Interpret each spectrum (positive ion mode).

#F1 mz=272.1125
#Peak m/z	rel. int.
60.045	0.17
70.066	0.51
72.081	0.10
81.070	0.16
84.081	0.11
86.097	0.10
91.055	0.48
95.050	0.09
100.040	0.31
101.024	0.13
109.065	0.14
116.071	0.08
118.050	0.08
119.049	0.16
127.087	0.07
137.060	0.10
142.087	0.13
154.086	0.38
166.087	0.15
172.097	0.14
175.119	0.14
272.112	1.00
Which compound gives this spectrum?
Ion formula C12H18NO6+; adduct and structure open. Another ion of the same compound would help confirm this. Retention time: 0.5 min.
Fragment ions: m/z 60.045 C2H6NO+; m/z 70.066 C4H8N+; m/z 72.081 C4H10N+; m/z 81.070 C6H9+; m/z 84.081 C5H10N+; m/z 86.097 C5H12N+; m/z 91.055 C7H7+; m/z 95.050 C6H7O+; m/z 100.040 C4H6NO2+; m/z 101.024 C4H5O3+; m/z 109.065 C7H9O+; m/z 116.071 C5H10NO2+; m/z 118.050 C4H8NO3+; m/z 119.049 C8H7O+; m/z 137.060 C8H9O2+; m/z 142.087 C7H12NO2+; m/z 154.086 C8H12NO2+; m/z 166.087 C9H12NO2+; m/z 172.097 C8H14NO3+; m/z 272.112 C12H18NO6+ (precursor)

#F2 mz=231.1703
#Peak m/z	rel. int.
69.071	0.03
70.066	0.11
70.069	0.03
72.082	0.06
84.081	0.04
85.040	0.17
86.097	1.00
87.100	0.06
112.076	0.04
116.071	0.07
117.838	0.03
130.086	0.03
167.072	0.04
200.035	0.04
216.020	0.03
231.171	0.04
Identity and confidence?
Ion C11H23N2O3+, likely [M+H]+ of C11H22N2O3; structure open. Class: Carboxylic acids and derivatives. Retention time: 0.7 min.
Fragment ions: m/z 70.066 C4H8N+; m/z 72.082 C4H10N+; m/z 84.081 C5H10N+; m/z 85.040 C3H5N2O+; m/z 86.097 C5H12N+; m/z 116.071 C5H10NO2+; m/z 231.171 C11H23N2O3+ (precursor)

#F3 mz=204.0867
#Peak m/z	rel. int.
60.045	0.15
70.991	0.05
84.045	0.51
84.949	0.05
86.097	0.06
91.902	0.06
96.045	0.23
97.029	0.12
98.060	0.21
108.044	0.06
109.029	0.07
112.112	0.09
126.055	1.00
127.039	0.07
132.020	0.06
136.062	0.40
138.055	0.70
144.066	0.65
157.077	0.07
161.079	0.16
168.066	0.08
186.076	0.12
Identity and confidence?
[M+H-H2O]+ of N-acetylglucosamine (C8H15NO6); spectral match. CC(=O)NC1C(O)OC(CO)C(O)C1O Could also be N-Acetyl-D-Mannosamine (CC(=O)NC(C=O)C(O)C(O)C(O)CO). Belongs to Organooxygen compounds. Retention time: 2.4 min.
Fragment ions: m/z 60.045 C2H6NO+; m/z 84.045 C4H6NO+; m/z 96.045 C5H6NO+; m/z 97.029 C5H5O2+; m/z 98.060 C5H8NO+; m/z 108.044 C6H6NO+ (C2H8O4 lost); m/z 109.029 C6H5O2+ (C2H9NO3 lost); m/z 126.055 C6H8NO2+ (C2H6O3 lost); m/z 127.039 C6H7O3+ (C2H7NO2 lost); m/z 138.055 C7H8NO2+ (CH6O3 lost); m/z 144.066 C6H10NO3+ (C2H4O2 lost); m/z 168.066 C8H10NO3+ (2 H2O lost); m/z 186.076 C8H12NO4+ (H2O lost)

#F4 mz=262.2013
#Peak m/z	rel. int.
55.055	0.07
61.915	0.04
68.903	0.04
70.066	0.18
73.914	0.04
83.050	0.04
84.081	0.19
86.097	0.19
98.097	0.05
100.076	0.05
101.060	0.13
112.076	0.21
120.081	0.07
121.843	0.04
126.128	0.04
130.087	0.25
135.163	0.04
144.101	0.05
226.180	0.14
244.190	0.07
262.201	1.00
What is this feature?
Ion formula probably C13H28NO4+. Retention time: 2.5 min.
Fragment ions: m/z 55.055 C4H7+; m/z 70.066 C4H8N+; m/z 83.050 C5H7O+; m/z 84.081 C5H10N+; m/z 86.097 C5H12N+; m/z 98.097 C6H12N+; m/z 100.076 C5H10NO+; m/z 101.060 C5H9O2+; m/z 112.076 C6H10NO+; m/z 120.081 C8H10N+; m/z 126.128 C8H16N+; m/z 130.087 C6H12NO2+; m/z 144.101 C7H14NO2+; m/z 226.180 C13H24NO2+ (2 H2O lost); m/z 262.201 C13H28NO4+ (precursor)

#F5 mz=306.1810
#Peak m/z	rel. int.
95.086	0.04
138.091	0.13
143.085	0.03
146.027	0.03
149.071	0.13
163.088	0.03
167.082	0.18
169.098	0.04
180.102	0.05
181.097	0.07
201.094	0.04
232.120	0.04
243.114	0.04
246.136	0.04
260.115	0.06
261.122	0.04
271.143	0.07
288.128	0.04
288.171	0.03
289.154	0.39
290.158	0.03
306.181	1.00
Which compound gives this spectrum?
Ion formula probably C16H24N3O3+. Retention time: 2.8 min.
Fragment ions: m/z 95.086 C7H11+; m/z 138.091 C8H12NO+; m/z 143.085 C11H11+; m/z 149.071 C8H9N2O+; m/z 163.088 C9H11N2O+; m/z 167.082 C8H11N2O2+; m/z 169.098 C8H13N2O2+; m/z 180.102 C10H14NO2+; m/z 181.097 C9H13N2O2+; m/z 232.120 C13H16N2O2+•; m/z 243.114 C14H15N2O2+ (C2H9NO lost); m/z 260.115 C14H16N2O3+•; m/z 288.171 C16H22N3O2+ (H2O lost); m/z 289.154 C16H21N2O3+ (NH3 lost); m/z 306.181 C16H24N3O3+ (precursor)

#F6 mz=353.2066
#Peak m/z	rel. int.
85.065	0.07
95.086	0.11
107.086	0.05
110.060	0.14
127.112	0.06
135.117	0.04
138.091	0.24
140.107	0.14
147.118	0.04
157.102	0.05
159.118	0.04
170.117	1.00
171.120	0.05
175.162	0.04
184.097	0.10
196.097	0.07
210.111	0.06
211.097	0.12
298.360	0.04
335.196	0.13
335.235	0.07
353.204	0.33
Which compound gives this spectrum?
Formula C18H28N2O5 ([M+H]+), rings plus double bonds: 6. No structure assigned. Retention time: 3.3 min.
Fragment ions: m/z 85.065 C5H9O+; m/z 95.086 C7H11+; m/z 107.086 C8H11+; m/z 110.060 C6H8NO+; m/z 127.112 C8H15O+; m/z 135.117 C10H15+; m/z 138.091 C8H12NO+; m/z 140.107 C8H14NO+; m/z 147.118 C11H15+; m/z 157.102 C12H13+; m/z 159.118 C12H15+; m/z 170.117 C9H16NO2+; m/z 184.097 C9H14NO3+; m/z 196.097 C10H14NO3+; m/z 211.097 C11H15O4+

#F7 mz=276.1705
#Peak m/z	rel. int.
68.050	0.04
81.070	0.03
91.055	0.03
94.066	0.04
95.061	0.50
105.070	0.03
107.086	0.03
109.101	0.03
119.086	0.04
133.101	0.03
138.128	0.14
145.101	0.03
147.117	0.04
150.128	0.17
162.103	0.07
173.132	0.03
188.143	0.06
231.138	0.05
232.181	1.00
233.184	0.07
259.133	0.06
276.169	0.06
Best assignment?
Ion formula C15H22N3O2+; adduct and structure open. Retention time: 3.4 min.
Fragment ions: m/z 68.050 C4H6N+; m/z 94.066 C6H8N+; m/z 95.061 C5H7N2+; m/z 119.086 C9H11+; m/z 138.128 C9H16N+; m/z 150.128 C10H16N+; m/z 162.103 C9H12N3+; m/z 188.143 C13H18N+ (C2H4N2O2 lost); m/z 232.181 C14H22N3+ (CO2 lost); m/z 276.169 C15H22N3O2+ (precursor)
Candidates for C15H21N3O2 [M+H]+, with the chance of each: CCCCCc1cccn1C(Cc1cnc[nH]1)C(=O)O (in silico), p=0.12; not listed, p=0.88

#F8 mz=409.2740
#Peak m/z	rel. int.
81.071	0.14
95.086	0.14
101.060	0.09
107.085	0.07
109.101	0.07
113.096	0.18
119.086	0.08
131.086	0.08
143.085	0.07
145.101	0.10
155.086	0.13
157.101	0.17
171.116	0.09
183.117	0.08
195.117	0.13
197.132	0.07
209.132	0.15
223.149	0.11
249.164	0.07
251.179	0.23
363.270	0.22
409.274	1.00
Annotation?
Ion formula C27H37O3+; adduct and structure open. Retention time: 3.5 min.
Fragment ions: m/z 81.071 C6H9+; m/z 95.086 C7H11+; m/z 101.060 C5H9O2+; m/z 107.085 C8H11+; m/z 109.101 C8H13+; m/z 113.096 C7H13O+; m/z 119.086 C9H11+; m/z 131.086 C10H11+; m/z 143.085 C11H11+; m/z 145.101 C11H13+; m/z 155.086 C12H11+; m/z 157.101 C12H13+; m/z 171.116 C13H15+; m/z 183.117 C14H15+; m/z 195.117 C15H15+; m/z 197.132 C15H17+; m/z 209.132 C16H17+; m/z 223.149 C17H19+; m/z 249.164 C19H21+; m/z 251.179 C19H23+; m/z 363.270 C26H35O+ (CH2O2 lost); m/z 409.274 C27H37O3+ (precursor)

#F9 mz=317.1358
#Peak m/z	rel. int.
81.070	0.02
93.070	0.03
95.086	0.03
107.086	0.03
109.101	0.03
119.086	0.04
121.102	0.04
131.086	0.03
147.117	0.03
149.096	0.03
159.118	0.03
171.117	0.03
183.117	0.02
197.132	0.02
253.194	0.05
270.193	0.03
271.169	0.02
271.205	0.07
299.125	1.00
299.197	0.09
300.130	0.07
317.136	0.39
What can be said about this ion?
Ion C16H22NaO5+, likely [M+Na]+ of C16H22O5; structure open. Retention time: 3.7 min.
Fragment ions: m/z 299.125 C16H20NaO4+ (H2O lost); m/z 317.136 C16H22NaO5+ (precursor)

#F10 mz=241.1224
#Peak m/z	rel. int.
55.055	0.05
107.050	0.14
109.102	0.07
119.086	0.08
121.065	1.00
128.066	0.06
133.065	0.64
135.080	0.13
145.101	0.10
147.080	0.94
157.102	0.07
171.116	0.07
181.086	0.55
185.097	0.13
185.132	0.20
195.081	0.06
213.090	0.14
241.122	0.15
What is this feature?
Ion formula C16H17O2+; adduct and structure open. Retention time: 3.8 min.
Fragment ions: m/z 55.055 C4H7+; m/z 107.050 C7H7O+; m/z 109.102 C8H13+; m/z 119.086 C9H11+; m/z 121.065 C8H9O+; m/z 133.065 C9H9O+; m/z 135.080 C9H11O+; m/z 145.101 C11H13+ (C5H4O2 lost); m/z 147.080 C10H11O+ (C6H6O lost); m/z 157.102 C12H13+ (C4H4O2 lost); m/z 171.116 C13H15+ (C3H2O2 lost); m/z 185.097 C13H13O+ (C3H4O lost); m/z 195.081 C14H11O+ (C2H6O lost); m/z 241.122 C16H17O2+ (precursor)

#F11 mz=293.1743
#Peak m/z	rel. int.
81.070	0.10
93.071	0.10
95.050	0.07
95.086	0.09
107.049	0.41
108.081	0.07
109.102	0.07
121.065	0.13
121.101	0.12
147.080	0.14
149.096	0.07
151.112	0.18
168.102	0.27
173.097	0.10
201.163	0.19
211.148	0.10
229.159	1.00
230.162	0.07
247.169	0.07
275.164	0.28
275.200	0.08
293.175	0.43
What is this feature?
Ion formula C17H25O4+; adduct and structure open. Retention time: 3.8 min.
Fragment ions: m/z 81.070 C6H9+; m/z 93.071 C7H9+; m/z 95.050 C6H7O+; m/z 95.086 C7H11+; m/z 107.049 C7H7O+; m/z 109.102 C8H13+; m/z 121.065 C8H9O+; m/z 121.101 C9H13+; m/z 147.080 C10H11O+; m/z 149.096 C10H13O+; m/z 151.112 C10H15O+; m/z 173.097 C12H13O+; m/z 201.163 C15H21+ (C2H4O4 lost); m/z 211.148 C16H19+ (CH6O4 lost); m/z 229.159 C16H21O+ (CH2O2 + H2O lost); m/z 247.169 C16H23O2+ (CH2O2 lost); m/z 275.164 C17H23O3+ (H2O lost); m/z 293.175 C17H25O4+ (precursor)

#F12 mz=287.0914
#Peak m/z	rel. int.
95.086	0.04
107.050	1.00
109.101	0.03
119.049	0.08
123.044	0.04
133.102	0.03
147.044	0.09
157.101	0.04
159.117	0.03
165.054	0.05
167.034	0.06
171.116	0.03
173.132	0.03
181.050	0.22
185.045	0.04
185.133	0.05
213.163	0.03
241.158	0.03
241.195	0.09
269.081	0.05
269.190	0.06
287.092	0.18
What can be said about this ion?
Ion C16H15O5+, likely [M+H]+ of C16H14O5; structure open. Retention time: 4.1 min.
Fragment ions: m/z 107.050 C7H7O+; m/z 119.049 C8H7O+; m/z 147.044 C9H7O2+; m/z 165.054 C9H9O3+; m/z 167.034 C8H7O4+; m/z 181.050 C9H9O4+; m/z 269.081 C16H13O4+ (H2O lost); m/z 287.092 C16H15O5+ (precursor)

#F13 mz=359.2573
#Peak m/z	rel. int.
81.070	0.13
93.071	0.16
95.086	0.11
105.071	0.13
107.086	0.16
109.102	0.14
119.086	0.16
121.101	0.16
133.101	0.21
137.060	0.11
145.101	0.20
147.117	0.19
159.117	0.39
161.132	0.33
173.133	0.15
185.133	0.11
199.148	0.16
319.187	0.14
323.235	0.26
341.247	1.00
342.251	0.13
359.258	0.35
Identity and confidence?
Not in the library, but it fragments like Alfaxalone (CC(=O)C1CCC2C3CCC4CC(O)CCC4(C)C3C(=O)CC12C) offset by +26.0157 = +C2H2. Formula C23H34O3, [M+H]+. The formula is firmer than the structure. Retention time: 4.1 min.
Fragment ions: m/z 81.070 C6H9+; m/z 93.071 C7H9+; m/z 95.086 C7H11+; m/z 105.071 C8H9+; m/z 107.086 C8H11+; m/z 109.102 C8H13+; m/z 119.086 C9H11+; m/z 121.101 C9H13+; m/z 133.101 C10H13+; m/z 145.101 C11H13+; m/z 147.117 C11H15+; m/z 159.117 C12H15+; m/z 161.132 C12H17+; m/z 173.133 C13H17+; m/z 185.133 C14H17+; m/z 199.148 C15H19+; m/z 341.247 C23H33O2+ (H2O lost); m/z 359.258 C23H35O3+ (precursor)

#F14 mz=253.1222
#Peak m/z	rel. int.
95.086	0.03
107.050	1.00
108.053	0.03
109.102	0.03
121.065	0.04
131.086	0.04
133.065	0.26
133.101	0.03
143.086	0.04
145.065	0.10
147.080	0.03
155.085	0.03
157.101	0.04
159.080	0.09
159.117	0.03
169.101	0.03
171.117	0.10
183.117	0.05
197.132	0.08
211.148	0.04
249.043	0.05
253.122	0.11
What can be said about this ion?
Ion formula C17H17O2+; adduct and structure open. Retention time: 4.2 min.
Fragment ions: m/z 107.050 C7H7O+; m/z 121.065 C8H9O+; m/z 133.065 C9H9O+; m/z 145.065 C10H9O+; m/z 157.101 C12H13+ (C5H4O2 lost); m/z 159.080 C11H11O+ (C6H6O lost); m/z 171.117 C13H15+ (C4H2O2 lost); m/z 183.117 C14H15+ (C3H2O2 lost); m/z 197.132 C15H17+ (C2O2 lost); m/z 253.122 C17H17O2+ (precursor)
Candidates for C17H16O2 [M+H]+, with the chance of each: 2,2'-spirobi[1,3-dihydroindene]-5,5'-diol, Oc1ccc2c(c1)CC1(C2)Cc2ccc(O)cc2C1, p=0.05; 1,5-bis(4-hydroxyphenyl)-1,4-pentadiene, Oc1ccc(C=CCC=Cc2ccc(O)cc2)cc1, p=0.04; Oc1ccc(CC2CC=Cc3cc(O)ccc32)cc1, p=0.03; not listed, p=0.88

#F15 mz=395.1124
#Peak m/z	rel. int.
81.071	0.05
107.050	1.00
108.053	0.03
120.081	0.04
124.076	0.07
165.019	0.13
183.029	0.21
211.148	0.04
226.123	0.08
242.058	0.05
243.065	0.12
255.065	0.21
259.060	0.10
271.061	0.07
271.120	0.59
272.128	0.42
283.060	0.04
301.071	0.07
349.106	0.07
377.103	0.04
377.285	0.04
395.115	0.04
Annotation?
Ion C22H19O7+, likely [M+H]+ of C22H18O7; structure open. Class: Diarylheptanoids. Retention time: 4.3 min.
Fragment ions: m/z 81.071 C6H9+; m/z 107.050 C7H7O+; m/z 165.019 C8H5O4+; m/z 183.029 C8H7O5+; m/z 243.065 C14H11O4+; m/z 255.065 C15H11O4+; m/z 259.060 C14H11O5+; m/z 271.061 C15H11O5+; m/z 301.071 C16H13O6+ (C6H6O lost); m/z 395.115 C22H19O7+ (precursor)
Candidates for C22H18O7 [M+H]+, with the chance of each: O=C1c2c(O)cc(O)c(Cc3cccc(O)c3)c2OC(c2ccc(O)cc2)C1O, p=0.13; not listed, p=0.87

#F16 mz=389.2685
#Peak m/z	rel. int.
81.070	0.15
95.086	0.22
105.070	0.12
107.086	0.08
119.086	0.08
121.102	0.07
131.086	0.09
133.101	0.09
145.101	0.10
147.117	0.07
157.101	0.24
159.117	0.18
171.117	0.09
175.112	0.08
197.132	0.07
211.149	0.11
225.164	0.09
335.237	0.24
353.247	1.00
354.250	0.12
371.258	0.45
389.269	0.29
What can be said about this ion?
[M+H-2H2O]+ of 3alpha,6beta,7beta,12alpha-Tetrahydroxy-5beta-cholan-24-oic Acid (C24H40O6); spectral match. CC(CCC(=O)O)C1CCC2C3C(O)C(O)C4CC(O)CCC4(C)C3CC(O)C12C. Class: Steroids and steroid derivatives. Retention time: 4.5 min.
Fragment ions: m/z 95.086 C7H11+; m/z 105.070 C8H9+; m/z 107.086 C8H11+; m/z 119.086 C9H11+; m/z 121.102 C9H13+; m/z 131.086 C10H11+; m/z 133.101 C10H13+; m/z 145.101 C11H13+; m/z 147.117 C11H15+; m/z 157.101 C12H13+; m/z 159.117 C12H15+; m/z 171.117 C13H15+; m/z 175.112 C12H15O+; m/z 197.132 C15H17+; m/z 211.149 C16H19+; m/z 225.164 C17H21+; m/z 335.237 C24H31O+ (3 H2O lost); m/z 353.247 C24H33O2+ (2 H2O lost); m/z 371.258 C24H35O3+ (H2O lost); m/z 389.269 C24H37O4+ (precursor)

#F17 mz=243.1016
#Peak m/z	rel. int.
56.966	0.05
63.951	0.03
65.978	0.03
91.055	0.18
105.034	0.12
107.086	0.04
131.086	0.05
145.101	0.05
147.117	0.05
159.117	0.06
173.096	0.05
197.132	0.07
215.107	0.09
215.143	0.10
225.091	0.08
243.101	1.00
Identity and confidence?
Ion formula C15H15O3+; adduct and structure open. Retention time: 4.8 min.
Fragment ions: m/z 91.055 C7H7+; m/z 105.034 C7H5O+; m/z 107.086 C8H11+; m/z 131.086 C10H11+; m/z 145.101 C11H13+ (C4H2O3 lost); m/z 159.117 C12H15+ (C3O3 lost); m/z 173.096 C12H13O+ (C3H2O2 lost); m/z 215.107 C14H15O2+ (CO lost); m/z 225.091 C15H13O2+ (H2O lost); m/z 243.101 C15H15O3+ (precursor)
Candidates for C15H14O3 [M+H]+, with the chance of each: benzyl 2-hydroxy-2-phenylacetate, O=C(OCc1ccccc1)C(O)c1ccccc1, p=0.15; not listed, p=0.85

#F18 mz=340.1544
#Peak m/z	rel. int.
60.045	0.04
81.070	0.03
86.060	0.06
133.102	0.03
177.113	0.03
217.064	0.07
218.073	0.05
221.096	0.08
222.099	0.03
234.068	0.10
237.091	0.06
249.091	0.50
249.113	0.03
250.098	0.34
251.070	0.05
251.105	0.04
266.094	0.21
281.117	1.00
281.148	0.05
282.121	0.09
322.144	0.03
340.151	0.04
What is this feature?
Ion formula C20H22NO4+; adduct and structure open. Retention time: 4.9 min.
Fragment ions: m/z 60.045 C2H6NO+; m/z 86.060 C4H8NO+; m/z 221.096 C16H13O+; m/z 249.091 C17H13O2+ (C3H9NO2 lost); m/z 250.098 C17H14O2+•; m/z 251.070 C16H11O3+ (C4H11NO lost); m/z 266.094 C17H14O3+•; m/z 281.117 C18H17O3+ (C2H5NO lost); m/z 340.151 C20H22NO4+ (precursor)

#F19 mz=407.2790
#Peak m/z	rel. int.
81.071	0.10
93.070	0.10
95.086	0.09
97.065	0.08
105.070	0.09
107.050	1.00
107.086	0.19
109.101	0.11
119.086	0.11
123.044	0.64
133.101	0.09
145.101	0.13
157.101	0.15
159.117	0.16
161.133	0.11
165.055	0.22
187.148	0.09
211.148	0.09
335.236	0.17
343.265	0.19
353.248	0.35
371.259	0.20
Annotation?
Ion formula C24H39O5+; adduct and structure open. Class: Steroids and steroid derivatives. Retention time: 4.9 min.
Fragment ions: m/z 81.071 C6H9+; m/z 93.070 C7H9+; m/z 95.086 C7H11+; m/z 97.065 C6H9O+; m/z 105.070 C8H9+; m/z 107.050 C7H7O+; m/z 107.086 C8H11+; m/z 109.101 C8H13+; m/z 119.086 C9H11+; m/z 123.044 C7H7O2+; m/z 133.101 C10H13+; m/z 145.101 C11H13+; m/z 157.101 C12H13+; m/z 159.117 C12H15+; m/z 161.133 C12H17+; m/z 165.055 C9H9O3+; m/z 187.148 C14H19+; m/z 211.148 C16H19+; m/z 343.265 C23H35O2+ (CH2O2 + H2O lost); m/z 353.248 C24H33O2+ (3 H2O lost); m/z 371.259 C24H35O3+ (2 H2O lost)

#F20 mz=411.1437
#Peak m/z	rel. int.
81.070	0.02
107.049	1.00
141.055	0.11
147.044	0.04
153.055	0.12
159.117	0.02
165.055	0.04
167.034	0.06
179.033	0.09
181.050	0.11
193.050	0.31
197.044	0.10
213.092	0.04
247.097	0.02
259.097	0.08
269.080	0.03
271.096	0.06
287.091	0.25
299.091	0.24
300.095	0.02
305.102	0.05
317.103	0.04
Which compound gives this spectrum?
Ion C23H23O7+, likely [M+H]+ of C23H22O7; structure open. Class: Diarylheptanoids. Retention time: 5.0 min.
Fragment ions: m/z 107.049 C7H7O+; m/z 141.055 C7H9O3+; m/z 153.055 C8H9O3+; m/z 167.034 C8H7O4+; m/z 179.033 C9H7O4+; m/z 181.050 C9H9O4+; m/z 193.050 C10H9O4+; m/z 259.097 C15H15O4+; m/z 271.096 C16H15O4+; m/z 299.091 C17H15O5+; m/z 305.102 C16H17O6+; m/z 317.103 C17H17O6+ (C6H6O lost)

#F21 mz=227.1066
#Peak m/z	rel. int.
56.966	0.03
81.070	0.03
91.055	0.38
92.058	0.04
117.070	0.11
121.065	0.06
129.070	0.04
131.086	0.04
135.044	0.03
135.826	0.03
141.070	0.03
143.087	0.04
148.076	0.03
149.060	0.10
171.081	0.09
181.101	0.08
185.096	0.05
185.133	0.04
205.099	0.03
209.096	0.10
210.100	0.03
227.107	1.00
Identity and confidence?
Ion formula C15H15O2+; adduct and structure open. Retention time: 5.0 min.
Fragment ions: m/z 81.070 C6H9+; m/z 91.055 C7H7+; m/z 117.070 C9H9+; m/z 121.065 C8H9O+; m/z 129.070 C10H9+ (C5H6O2 lost); m/z 131.086 C10H11+ (C5H4O2 lost); m/z 135.044 C8H7O2+ (C7H8 lost); m/z 141.070 C11H9+ (C4H6O2 lost); m/z 143.087 C11H11+ (C4H4O2 lost); m/z 149.060 C9H9O2+ (C6H6 lost); m/z 171.081 C12H11O+ (C3H4O lost); m/z 181.101 C14H13+ (CH2O2 lost); m/z 185.096 C13H13O+ (C2H2O lost); m/z 209.096 C15H13O+ (H2O lost); m/z 227.107 C15H15O2+ (precursor)

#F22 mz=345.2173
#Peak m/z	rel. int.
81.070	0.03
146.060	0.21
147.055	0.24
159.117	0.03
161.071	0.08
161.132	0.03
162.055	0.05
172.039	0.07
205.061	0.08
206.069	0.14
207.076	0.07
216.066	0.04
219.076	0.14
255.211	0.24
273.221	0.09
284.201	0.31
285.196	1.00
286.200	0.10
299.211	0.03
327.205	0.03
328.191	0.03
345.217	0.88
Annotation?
Ion C20H29N2O3+, likely [M+H]+ of C20H28N2O3; structure open. Retention time: 5.1 min.
Fragment ions: m/z 146.060 C9H8NO+; m/z 147.055 C8H7N2O+; m/z 161.071 C9H9N2O+; m/z 162.055 C9H8NO2+; m/z 172.039 C10H6NO2+; m/z 205.061 C10H9N2O3+; m/z 206.069 C10H10N2O3+•; m/z 207.076 C10H11N2O3+; m/z 216.066 C12H10NO3+; m/z 219.076 C11H11N2O3+; m/z 255.211 C19H27+ (CH2N2O3 lost); m/z 273.221 C19H29O+ (CN2O2 lost); m/z 284.201 C19H26NO+ (CH3NO2 lost); m/z 285.196 C18H25N2O+ (C2H4O2 lost); m/z 345.217 C20H29N2O3+ (precursor)

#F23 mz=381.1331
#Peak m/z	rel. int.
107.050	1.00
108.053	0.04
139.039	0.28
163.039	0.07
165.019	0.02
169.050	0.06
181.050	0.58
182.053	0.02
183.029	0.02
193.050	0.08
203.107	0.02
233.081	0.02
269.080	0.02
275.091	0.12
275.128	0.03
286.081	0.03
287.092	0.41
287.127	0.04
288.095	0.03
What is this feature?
Ion C22H21O6+, likely [M+H]+ of C22H20O6; structure open. Class: Diarylheptanoids. Retention time: 5.2 min.
Fragment ions: m/z 107.050 C7H7O+; m/z 139.039 C7H7O3+; m/z 163.039 C9H7O3+; m/z 169.050 C8H9O4+; m/z 181.050 C9H9O4+; m/z 193.050 C10H9O4+; m/z 275.091 C15H15O5+; m/z 287.092 C16H15O5+ (C6H6O lost)
Candidates for C22H20O6 [M+H]+, with the chance of each: O=C(CCc1ccc(O)cc1)c1c(O)cc(O)c(Cc2ccccc2O)c1O (in silico), p=0.17; CC(=O)c1c(O)c(Cc2ccccc2O)c(O)c(Cc2ccccc2O)c1O, p=0.04; not listed, p=0.79

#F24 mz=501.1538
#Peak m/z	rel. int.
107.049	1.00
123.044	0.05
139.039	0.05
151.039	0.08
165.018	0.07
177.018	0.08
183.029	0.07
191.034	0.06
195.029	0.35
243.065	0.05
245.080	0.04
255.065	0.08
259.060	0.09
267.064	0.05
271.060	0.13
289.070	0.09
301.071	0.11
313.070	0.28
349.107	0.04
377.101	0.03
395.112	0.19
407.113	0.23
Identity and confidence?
Ion C29H25O8+, likely [M+H]+ of C29H24O8; structure open. Class: Diarylheptanoids. Retention time: 5.2 min.
Fragment ions: m/z 107.049 C7H7O+; m/z 123.044 C7H7O2+; m/z 139.039 C7H7O3+; m/z 151.039 C8H7O3+; m/z 165.018 C8H5O4+; m/z 177.018 C9H5O4+; m/z 183.029 C8H7O5+; m/z 191.034 C10H7O4+; m/z 195.029 C9H7O5+; m/z 255.065 C15H11O4+; m/z 259.060 C14H11O5+; m/z 271.060 C15H11O5+; m/z 301.071 C16H13O6+; m/z 313.070 C17H13O6+; m/z 349.107 C21H17O5+; m/z 407.113 C23H19O7+ (C6H6O lost)
Candidates for C29H24O8 [M+H]+, with the chance of each: gericudranin D, O=C1c2c(O)c(Cc3ccc(O)cc3)c(O)c(Cc3ccc(O)cc3)c2OC(c2ccc(O)cc2)C1O, p=0.14; not listed, p=0.86

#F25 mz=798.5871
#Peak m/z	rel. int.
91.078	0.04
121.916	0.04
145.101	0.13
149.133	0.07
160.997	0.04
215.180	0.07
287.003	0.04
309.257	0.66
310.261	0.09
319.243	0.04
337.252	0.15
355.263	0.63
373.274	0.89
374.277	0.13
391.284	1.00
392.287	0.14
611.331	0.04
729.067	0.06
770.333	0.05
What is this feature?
Ion formula C48H80NO8+; adduct and structure open. Another ion of the same compound would help confirm this. Retention time: 5.4 min.
Fragment ions: m/z 145.101 C11H13+; m/z 149.133 C11H17+; m/z 215.180 C16H23+; m/z 309.257 C23H33+; m/z 319.243 C24H31+; m/z 337.252 C24H33O+; m/z 355.263 C24H35O2+; m/z 373.274 C24H37O3+; m/z 391.284 C24H39O4+

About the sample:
Sample origin: Rattus norvegicus
Instrument: Q Exactive
Study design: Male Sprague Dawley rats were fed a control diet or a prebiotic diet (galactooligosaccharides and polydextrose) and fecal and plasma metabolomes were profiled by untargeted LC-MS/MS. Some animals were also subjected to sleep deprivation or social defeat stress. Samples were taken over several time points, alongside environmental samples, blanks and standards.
Treatment: control diet
Strain: Sprague Dawley
Latitude and longitude as deposited: 42.06 N, 87.67 W
Time: time point 2
Extract: methanol-water methanol-water (1:1)
Material: feces
Method: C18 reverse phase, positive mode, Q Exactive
Data set: ONR Primary - Stool and Plasma
Keywords: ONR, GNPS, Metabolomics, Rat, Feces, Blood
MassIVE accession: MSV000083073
